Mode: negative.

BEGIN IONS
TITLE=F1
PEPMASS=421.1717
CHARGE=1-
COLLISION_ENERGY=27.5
72.9931 9 C2HO3-
75.0088 44 C2H3O3-
87.0452 3
139.1131 10 C9H15O-
153.1286 2
183.1027 13 C10H15O3-
213.1131 2
215.1290 3
241.1084 4 C12H17O5-
258.0164 5
259.0269 2
259.1184 100 C12H19O6-
260.1220 8
271.0246 2
301.0355 8
301.1295 4
331.0450 5
421.1712 26 precursor
END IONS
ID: Ion C18H29O11-, likely [M-H]- of C18H30O11; structure open.

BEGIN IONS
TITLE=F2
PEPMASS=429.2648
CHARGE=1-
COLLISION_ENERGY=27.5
57.0345 1 C3H5O-
69.0346 1 C4H5O-
85.0660 2 C5H9O-
111.0454 3 C6H7O2-
113.0611 2 C6H9O2-
121.0662 2 C8H9O-
123.0454 2 C7H7O2-
125.0973 5 C8H13O-
135.0456 3 C8H7O2-
136.0531 2 C8H8O2-•
137.0613 2 C8H9O2-
137.0974 12 C9H13O-
205.1236 1 C13H17O2-
207.1391 7 C13H19O2-
221.1185 1 C13H17O3-
257.1550 1 C17H21O2-
275.1653 4 C17H23O3-
429.2647 100 precursor
END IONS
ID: The ion is C26H37O5-.

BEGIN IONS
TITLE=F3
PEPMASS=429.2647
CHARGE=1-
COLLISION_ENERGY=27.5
111.0455 1 C6H7O2-
123.0455 1
151.0402 3 C8H7O3-
177.0196 1
179.0353 1
180.0430 1
193.0872 1
203.0717 2 C12H11O3-
207.0666 3 C11H11O4-
208.0738 1
221.0820 34 C12H13O4-
222.0893 11 C12H14O4-•
233.0822 2 C13H13O4-
235.0976 2 C13H15O4-
360.1931 1
429.2646 100 precursor
END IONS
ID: The ion is C26H37O5-.

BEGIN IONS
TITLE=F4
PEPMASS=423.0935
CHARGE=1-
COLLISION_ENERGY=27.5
59.0138 31 C2H3O2-
61.9883 17
107.0141 6
151.0039 11
151.0403 8 C8H7O3-
173.0612 10 C11H9O2-
175.0403 22 C10H7O3-
177.0197 9 C9H5O4-
193.0508 7 C10H9O4-
199.0403 23 C12H7O3-
201.1137 8
217.0507 22 C12H9O4-
243.0298 82 C13H7O5-
244.0331 7
261.0403 86 C13H9O6-
261.1336 6
262.0437 8
423.0935 100 precursor
END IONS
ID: The ion is C19H19O11-.

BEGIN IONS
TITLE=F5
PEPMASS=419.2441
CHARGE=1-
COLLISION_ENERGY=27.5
83.0138 2
151.0402 8 C8H7O3-
165.0562 1
177.0197 2
179.0356 1
180.0430 3
181.0508 2
193.0507 100 C10H9O4-
194.0567 11
207.0665 2
291.1239 6 C16H19O5-
293.1397 1
350.1736 7
419.2440 88 precursor
END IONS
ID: Ion C24H35O6-, likely [M-H]- of C24H36O6; structure open.

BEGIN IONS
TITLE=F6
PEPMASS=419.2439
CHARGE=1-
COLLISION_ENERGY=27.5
124.0167 2
135.0818 2 C9H11O-
137.0246 37 C7H5O3-
163.1131 1
191.1083 1
195.1397 1 C12H19O2-
199.1337 1
223.1339 1
276.1366 13 C16H20O4-•
277.1392 2
313.1813 1
315.1604 1
345.2072 9 C21H29O4- (C3H6O2 lost)
387.2184 2 C23H31O5- (CH4O lost)
389.1946 8
389.2356 1
390.1986 1
419.2438 100 precursor
END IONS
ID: The ion is C24H35O6-.

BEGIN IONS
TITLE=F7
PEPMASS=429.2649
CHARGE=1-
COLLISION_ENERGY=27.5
57.0345 4 C3H5O-
111.0454 5 C6H7O2-
151.0404 4 C8H7O3-
203.0717 2 C12H11O3-
207.0664 8 C11H11O4-
208.0742 11 C11H12O4-•
209.0811 2
221.0820 50 C12H13O4-
222.0883 8
233.0820 7 C13H13O4-
235.0979 2
303.1602 22 C18H23O4-
304.1637 2
317.1398 3 C18H21O5-
327.1602 6 C20H23O4-
342.1849 2
360.1933 2
429.2646 100 precursor
END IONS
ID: The ion is C26H37O5-.

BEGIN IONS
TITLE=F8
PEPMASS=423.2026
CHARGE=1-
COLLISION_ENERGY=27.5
59.0137 7 C2H3O2-
85.0296 19 C4H5O2-
87.0089 12 C3H3O3-
109.0660 10 C7H9O-
125.0610 29 C7H9O2-
127.0767 11 C7H11O2-
183.0664 22 C9H11O4-
195.0664 8 C10H11O4-
197.0820 100 C10H13O4-
209.0820 32 C11H13O4-
221.1182 9 C13H17O3-
223.0976 13 C12H15O4-
335.1863 21 C19H27O5- (C3H4O3 lost)
361.2020 9 C21H29O5- (CH2O3 lost)
363.1812 18 C20H27O6- (C2H4O2 lost)
405.1919 40 C22H29O7- (H2O lost)
406.1961 9
423.2023 61 precursor
END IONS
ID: The ion is C22H31O8-.

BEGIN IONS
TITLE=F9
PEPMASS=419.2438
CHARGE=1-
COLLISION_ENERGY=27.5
57.0344 1
83.0138 1
151.0403 4 C8H7O3-
165.0558 2
179.0351 2
180.0429 6
181.0506 3 C9H9O4-
193.0507 67 C10H9O4-
194.0572 8
207.0664 14 C11H11O4-
235.0972 2
273.1137 2
291.1237 14 C16H19O5-
292.1290 2
293.1393 11 C16H21O5-
307.1544 1
350.1737 11 C19H26O6-•
419.2439 100 precursor
END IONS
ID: Ion C24H35O6-, likely [M-H]- of C24H36O6; structure open.

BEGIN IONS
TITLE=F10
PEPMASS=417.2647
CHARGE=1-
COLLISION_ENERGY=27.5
59.0139 2 C2H3O2-
87.0453 3 C4H7O2-
123.0454 4 C7H7O2-
137.0611 8 C8H9O2-
139.0402 3 C7H7O3-
165.0561 4 C9H9O3-
192.0795 3
193.0872 11 C11H13O3-
207.0667 4 C11H11O4-
207.1032 3 C12H15O3-
277.1450 6 C16H21O4-
287.1292 5 C17H19O4-
305.1399 32 C17H21O5-
306.1440 3
331.1913 8 C20H27O4- (C5H10O lost)
348.1944 26 C20H28O5-•
349.1996 5
417.2658 100 precursor
END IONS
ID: Ion C25H37O5-, likely [M-H]- of C25H38O5; structure open.

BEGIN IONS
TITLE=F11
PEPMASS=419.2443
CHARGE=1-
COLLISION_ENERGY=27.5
109.0297 4 C6H5O2-
137.0247 21 C7H5O3-
165.0195 5 C8H5O4-
166.0272 4
167.0352 5 C8H7O4-
180.0430 6 C9H8O4-•
181.0509 7 C9H9O4-
196.0378 9 C9H8O5-•
211.0613 57 C10H11O5-
212.0652 4
277.1444 6 C16H21O4-
303.1236 3 C17H19O5-
305.1396 31 C17H21O5-
306.1424 3
319.1554 7 C18H23O5-
335.1503 4 C18H23O6- (C6H12 lost)
350.1739 7 C19H26O6-•
419.2440 100 precursor
END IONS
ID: Ion C24H35O6-, likely [M-H]- of C24H36O6; structure open.

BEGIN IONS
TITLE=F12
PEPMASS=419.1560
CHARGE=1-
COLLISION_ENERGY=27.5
59.0138 20 C2H3O2-
71.0139 9 C3H3O2-
72.9932 23 C2HO3-
75.0088 33 C2H3O3-
83.0504 4 C5H7O-
89.0245 7 C3H5O3-
109.0297 4
123.0453 7 C7H7O2-
137.0975 4 C9H13O-
181.0870 10 C10H13O3-
213.1134 28 C11H17O4-
239.0918 10 C12H15O5-
255.1239 11 C13H19O5-
257.1031 100 C12H17O6-
258.1065 9
299.1150 4
401.0858 10
419.1557 30 precursor
END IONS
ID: The ion is C18H27O11-.

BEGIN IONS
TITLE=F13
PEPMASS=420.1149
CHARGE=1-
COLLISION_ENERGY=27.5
59.0138 2
61.9883 100
71.0138 1
81.0345 1
111.0452 1
125.0246 1
151.0767 9 C9H11O2-
191.0565 1
195.0664 36 C10H11O4-
196.0697 2
219.0664 10 C12H11O4-
237.0769 3
249.0769 1
258.0167 6
259.0248 7 C13H7O6-
357.1193 21
358.1220 2
END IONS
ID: The ion is best explained as C16H22NO12-.

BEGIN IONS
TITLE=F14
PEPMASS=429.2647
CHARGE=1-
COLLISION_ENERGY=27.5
111.0454 1 C6H7O2-
151.0402 2 C8H7O3-
191.0351 1
206.0953 1
207.0665 1 C11H11O4-
208.0741 8 C11H12O4-•
219.0664 7 C12H11O4-
221.0820 30 C12H13O4-
222.0882 2
233.0819 7 C13H13O4-
234.0896 7 C13H14O4-•
247.0975 3 C14H15O4-
289.1446 9 C17H21O4-
290.1507 1
303.1602 6 C18H23O4-
360.1941 8 C21H28O5-•
385.2748 4 C25H37O3- (CO2 lost)
429.2645 100 precursor
END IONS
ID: The ion is C26H37O5-.

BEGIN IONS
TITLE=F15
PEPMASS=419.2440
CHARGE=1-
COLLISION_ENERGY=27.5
59.0138 2 C2H3O2-
85.0661 3 C5H9O-
111.0451 3 C6H7O2-
151.0407 2 C8H7O3-
163.0766 3 C10H11O2-
165.0560 3 C9H9O3-
180.0431 3
181.0509 23 C9H9O4-
193.0507 35 C10H9O4-
194.0560 4
207.0665 34 C11H11O4-
208.0711 3
233.1546 3 C15H21O2-
263.1644 3
279.1230 4 C15H19O5-
280.1315 14 C15H20O5-•
350.1734 6 C19H26O6-•
419.2462 100 precursor
END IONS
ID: Best ion formula, uncertain: C24H35O6-.

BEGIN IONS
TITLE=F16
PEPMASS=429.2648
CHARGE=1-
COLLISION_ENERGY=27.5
85.0660 2 C5H9O-
111.0453 3 C6H7O2-
123.0453 2 C7H7O2-
125.0975 3 C8H13O-
137.0974 9 C9H13O-
151.0405 2 C8H7O3-
180.0436 1
207.0666 2 C11H11O4-
207.1390 8 C13H19O2-
208.0739 1
217.1231 2 C14H17O2-
221.0820 25 C12H13O4-
222.0890 7
233.0820 2 C13H13O4-
235.0977 2 C13H15O4-
275.1652 4 C17H23O3-
385.2755 1 C25H37O3- (CO2 lost)
429.2647 100 precursor
END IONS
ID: The ion is C26H37O5-.

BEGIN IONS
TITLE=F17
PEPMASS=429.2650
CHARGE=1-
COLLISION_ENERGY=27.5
111.0453 4 C6H7O2-
123.0454 1
151.0403 6 C8H7O3-
179.0352 1
180.0427 3
193.0876 1
203.0714 2
207.0666 5 C11H11O4-
208.0741 3
221.0820 77 C12H13O4-
222.0891 25 C12H14O4-•
223.0934 2
233.0818 4 C13H13O4-
235.0976 9 C13H15O4-
289.1449 1
303.1599 2
360.1944 2
429.2646 100 precursor
END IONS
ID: The ion is C26H37O5-.

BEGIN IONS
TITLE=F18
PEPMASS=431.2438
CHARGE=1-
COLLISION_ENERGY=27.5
59.0137 3 C2H3O2-
97.0296 30 C5H5O2-
125.0612 6 C7H9O2-
151.1131 4 C10H15O-
152.0484 3
180.0429 3
184.0385 3 C8H8O5-•
205.0505 3 C11H9O4-
207.0664 5 C11H11O4-
219.0665 3 C12H11O4-
249.0768 8 C13H13O5-
289.2173 12 C19H29O2-
305.1408 4 C17H21O5-
333.1335 3 C18H21O6- (C7H14 lost)
345.1696 3
347.1485 4
362.1725 6 C20H26O6-•
431.2434 100 precursor
END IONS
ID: Ion C25H35O6-, likely [M-H]- of C25H36O6; structure open.

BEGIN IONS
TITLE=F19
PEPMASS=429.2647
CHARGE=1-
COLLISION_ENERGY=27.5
111.0454 2 C6H7O2-
123.0458 1
151.0404 2 C8H7O3-
180.0434 1
193.0508 1
203.0715 1
207.0661 2 C11H11O4-
208.0744 1
221.0820 26 C12H13O4-
222.0886 4
233.0813 2 C13H13O4-
235.0976 5 C13H15O4-
247.0961 1
289.1441 1
303.1603 1
359.1862 1
360.1939 1
429.2647 100 precursor
END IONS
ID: The ion is C26H37O5-.

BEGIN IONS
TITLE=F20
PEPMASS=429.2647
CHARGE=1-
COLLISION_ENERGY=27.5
111.0453 3
151.0403 4 C8H7O3-
177.0921 1
179.0715 1
193.0871 1
203.0714 1
207.0665 4 C11H11O4-
221.0819 77 C12H13O4-
222.0864 7
248.0695 1
278.1157 3
291.1237 9 C16H19O5-
292.1276 1
360.1941 9 C21H28O5-•
361.1976 1
429.2644 100 precursor
END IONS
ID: The ion is C26H37O5-.

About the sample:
Organism listed for the study: Hypericum longistylum
Mass spectrometer: Q Exactive
Data set: Reference metabolome of Hypericum longistylum, several tissues, redundant spectra removed
